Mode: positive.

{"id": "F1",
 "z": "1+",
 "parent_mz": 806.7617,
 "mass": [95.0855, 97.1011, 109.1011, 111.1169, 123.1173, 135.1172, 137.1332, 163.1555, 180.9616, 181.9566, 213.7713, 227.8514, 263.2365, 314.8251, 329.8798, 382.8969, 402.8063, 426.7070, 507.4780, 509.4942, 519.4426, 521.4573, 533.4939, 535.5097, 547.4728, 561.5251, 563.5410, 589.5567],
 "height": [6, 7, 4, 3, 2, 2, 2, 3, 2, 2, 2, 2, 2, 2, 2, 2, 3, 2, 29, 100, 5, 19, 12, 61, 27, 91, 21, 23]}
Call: Likely formula C51H96O5 ([M+NH4]+, ion C51H100NO5+). Retention time: 12.7 min. Energy setting: 35.
Peaks:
- 95.0855 C7H11+
- 97.1011 C7H13+
- 507.4780 C33H63O3+
- 509.4942 C33H65O3+
- 521.4573 C33H61O4+
- 533.4939 C35H65O3+
- 535.5097 C35H67O3+
- 561.5251 C37H69O3+
- 563.5410 C37H71O3+
- 589.5567 C39H73O3+

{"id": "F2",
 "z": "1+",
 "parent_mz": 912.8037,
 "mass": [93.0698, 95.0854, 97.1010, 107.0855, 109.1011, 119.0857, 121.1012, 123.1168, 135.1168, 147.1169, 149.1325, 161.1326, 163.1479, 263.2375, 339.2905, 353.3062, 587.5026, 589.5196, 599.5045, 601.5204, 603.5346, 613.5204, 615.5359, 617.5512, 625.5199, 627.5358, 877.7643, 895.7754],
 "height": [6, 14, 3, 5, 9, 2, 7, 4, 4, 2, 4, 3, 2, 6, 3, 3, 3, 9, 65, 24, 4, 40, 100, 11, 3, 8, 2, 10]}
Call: Lipid: TG 55:5 (C58H102O6, [M+NH4]+). Retention time: 12.3 min. Energy setting: 35.
Peaks:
- 93.0698 C7H9+
- 95.0854 C7H11+
- 107.0855 C8H11+
- 109.1011 C8H13+
- 121.1012 C9H13+
- 123.1168 C9H15+
- 135.1168 C10H15+
- 263.2375 C18H31O+
- 589.5196 C38H69O4+
- 599.5045 C39H67O4+
- 601.5204 C39H69O4+
- 603.5346 C39H71O4+
- 613.5204 C40H69O4+
- 615.5359 C40H71O4+
- 617.5512 C40H73O4+
- 627.5358 C41H71O4+
- 895.7754 C58H103O6+ (NH3 lost)

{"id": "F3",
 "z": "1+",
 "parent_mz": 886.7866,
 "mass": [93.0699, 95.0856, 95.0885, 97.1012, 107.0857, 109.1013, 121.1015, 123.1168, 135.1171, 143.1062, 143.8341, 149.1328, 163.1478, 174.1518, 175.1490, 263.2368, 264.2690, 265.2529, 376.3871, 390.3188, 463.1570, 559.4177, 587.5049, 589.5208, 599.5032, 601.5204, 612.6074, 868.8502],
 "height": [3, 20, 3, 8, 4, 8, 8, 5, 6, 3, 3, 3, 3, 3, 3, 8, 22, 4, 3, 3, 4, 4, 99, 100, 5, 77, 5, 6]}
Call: Composition C56H104NO6+; not identified further. Likely class: Glycerolipids. Retention time: 12.7 min. Energy setting: 35.
Peaks:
- 95.0856 C7H11+
- 97.1012 C7H13+
- 109.1013 C8H13+
- 121.1015 C9H13+
- 123.1168 C9H15+
- 135.1171 C10H15+
- 263.2368 C18H31O+
- 264.2690 C18H34N+
- 587.5049 C38H67O4+
- 589.5208 C38H69O4+
- 599.5032 C39H67O4+
- 601.5204 C39H69O4+
- 612.6074 C42H78NO+

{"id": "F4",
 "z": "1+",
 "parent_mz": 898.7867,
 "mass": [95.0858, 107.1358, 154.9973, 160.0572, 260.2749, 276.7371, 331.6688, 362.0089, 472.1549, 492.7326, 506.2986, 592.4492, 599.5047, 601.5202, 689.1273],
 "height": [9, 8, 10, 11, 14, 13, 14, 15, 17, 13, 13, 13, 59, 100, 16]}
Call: Tentative composition C57H104NO6+. Retention time: 12.8 min. Energy setting: 35.
Peaks:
- 95.0858 C7H11+
- 599.5047 C39H67O4+
- 601.5202 C39H69O4+

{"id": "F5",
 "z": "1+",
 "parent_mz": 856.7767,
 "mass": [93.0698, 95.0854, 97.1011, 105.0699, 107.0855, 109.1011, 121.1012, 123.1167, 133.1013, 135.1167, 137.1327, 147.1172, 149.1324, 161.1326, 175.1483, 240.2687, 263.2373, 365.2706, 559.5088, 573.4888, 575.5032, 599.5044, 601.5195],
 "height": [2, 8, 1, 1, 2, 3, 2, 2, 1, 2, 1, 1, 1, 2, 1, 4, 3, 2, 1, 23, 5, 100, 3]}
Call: Likely formula C55H98O5 ([M+NH4]+, ion C55H102NO5+). Likely class: Glycerolipids. Retention time: 12.6 min. Energy setting: 35.
Peaks:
- 95.0854 C7H11+
- 240.2687 C16H34N+
- 573.4888 C37H65O4+
- 575.5032 C37H67O4+
- 599.5044 C39H67O4+

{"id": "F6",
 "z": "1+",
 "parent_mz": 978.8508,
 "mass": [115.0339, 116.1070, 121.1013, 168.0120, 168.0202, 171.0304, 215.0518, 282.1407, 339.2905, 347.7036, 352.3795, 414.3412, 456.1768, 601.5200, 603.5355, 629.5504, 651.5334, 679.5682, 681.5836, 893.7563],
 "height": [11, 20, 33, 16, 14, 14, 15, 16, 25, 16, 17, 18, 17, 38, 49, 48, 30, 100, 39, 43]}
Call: Composition C63H112NO6+; not identified further. Retention time: 12.7 min. Energy setting: 35.
Peaks:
- 121.1013 C9H13+
- 282.1407 C22H18+•
- 339.2905 C21H39O3+
- 601.5200 C39H69O4+
- 603.5355 C39H71O4+
- 629.5504 C41H73O4+
- 651.5334 C43H71O4+
- 679.5682 C45H75O4+
- 681.5836 C45H77O4+
- 893.7563 C58H101O6+ (C5H11N lost)

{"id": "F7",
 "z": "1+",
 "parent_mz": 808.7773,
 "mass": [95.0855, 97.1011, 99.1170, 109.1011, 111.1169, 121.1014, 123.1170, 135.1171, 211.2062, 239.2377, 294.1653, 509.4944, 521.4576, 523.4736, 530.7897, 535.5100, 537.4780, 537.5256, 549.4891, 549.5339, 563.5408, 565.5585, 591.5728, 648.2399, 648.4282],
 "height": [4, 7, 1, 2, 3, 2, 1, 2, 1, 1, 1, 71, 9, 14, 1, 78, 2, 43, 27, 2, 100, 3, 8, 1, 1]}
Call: Tentative composition C51H102NO5+. Retention time: 13.2 min. Energy setting: 35.
Peaks:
- 95.0855 C7H11+
- 97.1011 C7H13+
- 509.4944 C33H65O3+
- 523.4736 C33H63O4+
- 535.5100 C35H67O3+
- 537.5256 C35H69O3+
- 563.5408 C37H71O3+
- 591.5728 C39H75O3+

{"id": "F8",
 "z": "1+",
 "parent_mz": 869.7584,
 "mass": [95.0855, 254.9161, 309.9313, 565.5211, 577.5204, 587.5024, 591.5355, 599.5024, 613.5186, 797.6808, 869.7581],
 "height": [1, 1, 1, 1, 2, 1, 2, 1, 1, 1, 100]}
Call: Likely formula C54H102O6 ([M+Na]+, ion C54H102NaO6+). Likely class: Glycerolipids. Retention time: 13.1 min. Energy setting: 35.
Peaks:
- 95.0855 C7H11+
- 565.5211 C36H69O4+
- 577.5204 C37H69O4+
- 591.5355 C38H71O4+
- 599.5024 C37H68NaO4+
- 613.5186 C38H70NaO4+
- 869.7581 precursor

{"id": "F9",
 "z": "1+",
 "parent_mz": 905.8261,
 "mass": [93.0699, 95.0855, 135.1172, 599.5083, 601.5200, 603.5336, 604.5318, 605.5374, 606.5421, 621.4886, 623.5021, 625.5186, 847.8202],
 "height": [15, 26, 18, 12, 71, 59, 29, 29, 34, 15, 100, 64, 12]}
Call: Composition C56H109N2O6+; not identified further. Another ion of the same compound would help confirm this. Retention time: 12.5 min. Energy setting: 35.
Peaks:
- 93.0699 C7H9+
- 95.0855 C7H11+
- 135.1172 C10H15+
- 603.5336 C39H71O4+
- 604.5318 C38H70NO4+
- 605.5374 C38H71NO4+•
- 623.5021 C36H67N2O6+
- 847.8202 C54H107N2O4+ (C2H2O2 lost)

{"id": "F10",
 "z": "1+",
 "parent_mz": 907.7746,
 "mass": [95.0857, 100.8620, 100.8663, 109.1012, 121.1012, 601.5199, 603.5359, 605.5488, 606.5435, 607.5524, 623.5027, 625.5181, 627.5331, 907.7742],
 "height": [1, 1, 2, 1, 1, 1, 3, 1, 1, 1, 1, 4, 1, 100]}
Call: Tentative composition C57H104NaO6+. Retention time: 13.0 min. Energy setting: 35.
Peaks:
- 95.0857 C7H11+
- 109.1012 C8H13+
- 121.1012 C9H13+
- 601.5199 C39H69O4+
- 603.5359 C39H71O4+
- 623.5027 C39H68NaO4+
- 907.7742 precursor

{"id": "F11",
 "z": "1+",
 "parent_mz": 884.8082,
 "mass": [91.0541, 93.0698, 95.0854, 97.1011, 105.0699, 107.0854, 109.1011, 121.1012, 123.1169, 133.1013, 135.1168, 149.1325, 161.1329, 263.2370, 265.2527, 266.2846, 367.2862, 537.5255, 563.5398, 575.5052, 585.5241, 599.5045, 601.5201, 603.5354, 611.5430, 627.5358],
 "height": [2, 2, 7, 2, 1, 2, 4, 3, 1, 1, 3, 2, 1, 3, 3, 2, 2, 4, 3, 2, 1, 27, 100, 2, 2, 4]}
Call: Likely formula C57H102O5 ([M+NH4]+, ion C57H106NO5+). Likely class: Glycerolipids. Retention time: 13.1 min. Energy setting: 35.
Peaks:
- 95.0854 C7H11+
- 109.1011 C8H13+
- 599.5045 C39H67O4+
- 601.5201 C39H69O4+

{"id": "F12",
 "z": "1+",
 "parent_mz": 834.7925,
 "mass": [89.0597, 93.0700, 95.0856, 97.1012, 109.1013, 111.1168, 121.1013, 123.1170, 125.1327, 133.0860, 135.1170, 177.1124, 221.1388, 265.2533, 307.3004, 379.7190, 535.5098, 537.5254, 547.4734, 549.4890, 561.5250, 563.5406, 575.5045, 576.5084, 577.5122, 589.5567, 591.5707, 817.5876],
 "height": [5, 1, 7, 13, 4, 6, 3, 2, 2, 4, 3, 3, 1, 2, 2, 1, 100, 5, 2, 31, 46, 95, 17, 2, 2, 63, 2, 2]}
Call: Tentative composition C53H104NO5+. Retention time: 13.2 min. Energy setting: 35.
Peaks:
- 95.0856 C7H11+
- 97.1012 C7H13+
- 109.1013 C8H13+
- 111.1168 C8H15+
- 535.5098 C35H67O3+
- 537.5254 C35H69O3+
- 549.4890 C35H65O4+
- 561.5250 C37H69O3+
- 563.5406 C37H71O3+
- 589.5567 C39H73O3+

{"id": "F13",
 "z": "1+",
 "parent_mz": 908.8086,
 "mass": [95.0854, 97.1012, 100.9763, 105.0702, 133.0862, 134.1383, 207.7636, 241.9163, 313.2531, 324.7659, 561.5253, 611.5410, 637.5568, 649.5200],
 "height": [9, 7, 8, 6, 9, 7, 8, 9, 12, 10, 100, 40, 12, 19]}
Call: Likely formula C59H102O5 ([M+NH4]+, ion C59H106NO5+). Likely class: Glycerolipids. Retention time: 12.6 min. Energy setting: 35.
Peaks:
- 95.0854 C7H11+
- 97.1012 C7H13+
- 105.0702 C8H9+
- 313.2531 C22H33O+
- 561.5253 C37H69O3+
- 611.5410 C41H71O3+
- 637.5568 C43H73O3+

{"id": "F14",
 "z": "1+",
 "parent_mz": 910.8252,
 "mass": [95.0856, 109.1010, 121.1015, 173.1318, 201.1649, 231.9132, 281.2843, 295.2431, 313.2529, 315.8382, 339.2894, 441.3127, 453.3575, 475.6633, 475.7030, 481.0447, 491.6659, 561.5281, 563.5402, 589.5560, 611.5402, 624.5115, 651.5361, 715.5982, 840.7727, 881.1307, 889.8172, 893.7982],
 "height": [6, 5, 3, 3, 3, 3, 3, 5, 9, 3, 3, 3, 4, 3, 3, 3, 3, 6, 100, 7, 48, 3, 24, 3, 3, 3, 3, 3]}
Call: Likely formula C59H104O5 ([M+NH4]+, ion C59H108NO5+). Likely class: Glycerolipids. Retention time: 13.0 min. Energy setting: 35.
Peaks:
- 95.0856 C7H11+
- 109.1010 C8H13+
- 295.2431 C22H31+
- 313.2529 C22H33O+
- 563.5402 C37H71O3+
- 589.5560 C39H73O3+
- 611.5402 C41H71O3+

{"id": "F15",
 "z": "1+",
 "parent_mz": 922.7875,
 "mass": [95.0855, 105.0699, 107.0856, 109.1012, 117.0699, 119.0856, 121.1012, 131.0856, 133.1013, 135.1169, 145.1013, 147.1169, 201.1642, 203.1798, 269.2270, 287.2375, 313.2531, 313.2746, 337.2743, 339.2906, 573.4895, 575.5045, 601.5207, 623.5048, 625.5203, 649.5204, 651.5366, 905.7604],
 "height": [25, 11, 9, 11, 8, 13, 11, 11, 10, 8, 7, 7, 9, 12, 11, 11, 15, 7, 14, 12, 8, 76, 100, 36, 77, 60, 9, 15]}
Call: triacylglycerol; TG 56:7; C59H100O6; [M+NH4]+. Sum composition; the individual chains are not resolved. Retention time: 11.9 min. Energy setting: 35.
Peaks:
- 95.0855 C7H11+
- 105.0699 C8H9+
- 107.0856 C8H11+
- 109.1012 C8H13+
- 117.0699 C9H9+
- 119.0856 C9H11+
- 121.1012 C9H13+
- 131.0856 C10H11+
- 135.1169 C10H15+
- 145.1013 C11H13+
- 147.1169 C11H15+
- 201.1642 C15H21+
- 203.1798 C15H23+
- 269.2270 C20H29+
- 287.2375 C20H31O+
- 313.2531 C22H33O+
- 313.2746 C19H37O3+
- 337.2743 C21H37O3+
- 339.2906 C21H39O3+
- 573.4895 C37H65O4+
- 575.5045 C37H67O4+
- 601.5207 C39H69O4+
- 623.5048 C41H67O4+
- 625.5203 C41H69O4+
- 649.5204 C43H69O4+
- 651.5366 C43H71O4+
- 905.7604 C59H101O6+ (NH3 lost)

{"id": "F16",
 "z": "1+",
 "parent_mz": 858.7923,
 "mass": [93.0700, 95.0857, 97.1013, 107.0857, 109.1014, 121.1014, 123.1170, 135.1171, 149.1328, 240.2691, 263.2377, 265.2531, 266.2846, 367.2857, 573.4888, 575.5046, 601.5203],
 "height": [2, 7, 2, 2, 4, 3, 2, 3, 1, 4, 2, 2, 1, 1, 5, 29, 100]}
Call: Likely formula C55H100O5 ([M+NH4]+, ion C55H104NO5+). Likely class: Glycerolipids. Retention time: 13.0 min. Energy setting: 35.
Peaks:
- 95.0857 C7H11+
- 240.2691 C16H34N+
- 573.4888 C37H65O4+
- 575.5046 C37H67O4+
- 601.5203 C39H69O4+

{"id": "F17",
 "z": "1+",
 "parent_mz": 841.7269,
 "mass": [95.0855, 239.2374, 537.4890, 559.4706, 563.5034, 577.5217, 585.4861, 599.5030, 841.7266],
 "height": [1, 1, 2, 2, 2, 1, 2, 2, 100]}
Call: Likely formula C52H98O6 ([M+Na]+, ion C52H98NaO6+). Retention time: 12.7 min. Energy setting: 35.
Peaks:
- 95.0855 C7H11+
- 239.2374 C16H31O+
- 537.4890 C34H65O4+
- 577.5217 C37H69O4+
- 585.4861 C36H66NaO4+
- 599.5030 C37H68NaO4+
- 841.7266 precursor

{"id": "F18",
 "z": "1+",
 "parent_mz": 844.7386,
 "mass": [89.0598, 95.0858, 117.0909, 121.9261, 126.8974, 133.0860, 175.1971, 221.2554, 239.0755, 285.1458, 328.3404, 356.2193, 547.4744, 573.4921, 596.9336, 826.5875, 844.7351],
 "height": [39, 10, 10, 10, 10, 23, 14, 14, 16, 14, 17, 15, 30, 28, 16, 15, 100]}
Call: Composition C51H99NNaO6+; not identified further. Another ion of the same compound would help confirm this. Retention time: 12.7 min. Energy setting: 35.
Peaks:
- 95.0858 C7H11+
- 117.0909 C6H13O2+
- 547.4744 C35H63O4+
- 844.7351 precursor

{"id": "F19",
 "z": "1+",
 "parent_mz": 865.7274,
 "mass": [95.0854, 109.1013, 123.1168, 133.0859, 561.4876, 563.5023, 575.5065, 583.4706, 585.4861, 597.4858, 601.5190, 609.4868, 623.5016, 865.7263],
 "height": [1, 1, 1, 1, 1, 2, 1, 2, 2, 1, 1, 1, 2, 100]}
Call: Likely formula C54H98O6 ([M+Na]+, ion C54H98NaO6+). Likely class: Glycerolipids. Retention time: 12.2 min. Energy setting: 35.
Peaks:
- 95.0854 C7H11+
- 109.1013 C8H13+
- 123.1168 C9H15+
- 609.4868 C38H66NaO4+
- 623.5016 C39H68NaO4+
- 865.7263 precursor

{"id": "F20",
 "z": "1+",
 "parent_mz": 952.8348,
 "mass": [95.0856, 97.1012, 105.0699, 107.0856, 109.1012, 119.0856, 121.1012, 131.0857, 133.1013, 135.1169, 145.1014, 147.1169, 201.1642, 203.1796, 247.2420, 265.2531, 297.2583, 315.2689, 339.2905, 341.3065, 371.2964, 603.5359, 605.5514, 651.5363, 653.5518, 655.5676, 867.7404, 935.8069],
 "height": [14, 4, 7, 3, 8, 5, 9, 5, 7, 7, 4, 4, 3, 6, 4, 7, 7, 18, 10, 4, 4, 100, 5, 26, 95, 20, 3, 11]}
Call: Lipid: TG 58:6 (C61H106O6, [M+NH4]+). Retention time: 12.7 min. Energy setting: 35.
Peaks:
- 95.0856 C7H11+
- 105.0699 C8H9+
- 109.1012 C8H13+
- 119.0856 C9H11+
- 121.1012 C9H13+
- 131.0857 C10H11+
- 135.1169 C10H15+
- 203.1796 C15H23+
- 265.2531 C18H33O+
- 297.2583 C22H33+
- 315.2689 C22H35O+
- 339.2905 C21H39O3+
- 603.5359 C39H71O4+
- 605.5514 C39H73O4+
- 651.5363 C43H71O4+
- 653.5518 C43H73O4+
- 655.5676 C43H75O4+
- 935.8069 C61H107O6+ (NH3 lost)

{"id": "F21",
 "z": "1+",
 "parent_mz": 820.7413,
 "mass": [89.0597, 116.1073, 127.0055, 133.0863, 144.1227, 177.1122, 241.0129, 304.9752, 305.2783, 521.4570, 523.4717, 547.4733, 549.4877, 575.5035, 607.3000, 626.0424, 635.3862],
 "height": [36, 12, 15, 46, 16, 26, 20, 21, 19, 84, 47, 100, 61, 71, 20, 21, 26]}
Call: Likely formula C51H94O6 ([M+NH4]+, ion C51H98NO6+). Retention time: 12.8 min. Energy setting: 35.
Peaks:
- 521.4570 C33H61O4+
- 523.4717 C33H63O4+
- 547.4733 C35H63O4+
- 549.4877 C35H65O4+
- 575.5035 C37H67O4+

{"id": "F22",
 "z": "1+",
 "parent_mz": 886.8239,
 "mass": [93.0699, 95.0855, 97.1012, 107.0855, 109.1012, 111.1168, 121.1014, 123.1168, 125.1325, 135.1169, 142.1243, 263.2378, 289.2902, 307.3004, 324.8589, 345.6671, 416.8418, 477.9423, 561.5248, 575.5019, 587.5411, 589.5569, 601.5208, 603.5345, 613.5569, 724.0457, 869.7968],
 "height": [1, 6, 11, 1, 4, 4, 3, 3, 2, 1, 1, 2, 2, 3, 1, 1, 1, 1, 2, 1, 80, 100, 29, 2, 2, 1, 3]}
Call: Tentative composition C57H108NO5+. Retention time: 13.2 min. Energy setting: 35.
Peaks:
- 95.0855 C7H11+
- 97.1012 C7H13+
- 109.1012 C8H13+
- 587.5411 C39H71O3+
- 589.5569 C39H73O3+
- 601.5208 C39H69O4+

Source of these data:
Organism or sample type: Homo sapiens
Mass spectrometer: Obitrap ID-X Tribrid
This injection: clinical group: deceased body donor; time: 2-10 days (fresh, pre-placement); decomposition stage: Fresh; material: tibial bone; method: reversed-phase C18, positive ESI, lipidomics
Dataset: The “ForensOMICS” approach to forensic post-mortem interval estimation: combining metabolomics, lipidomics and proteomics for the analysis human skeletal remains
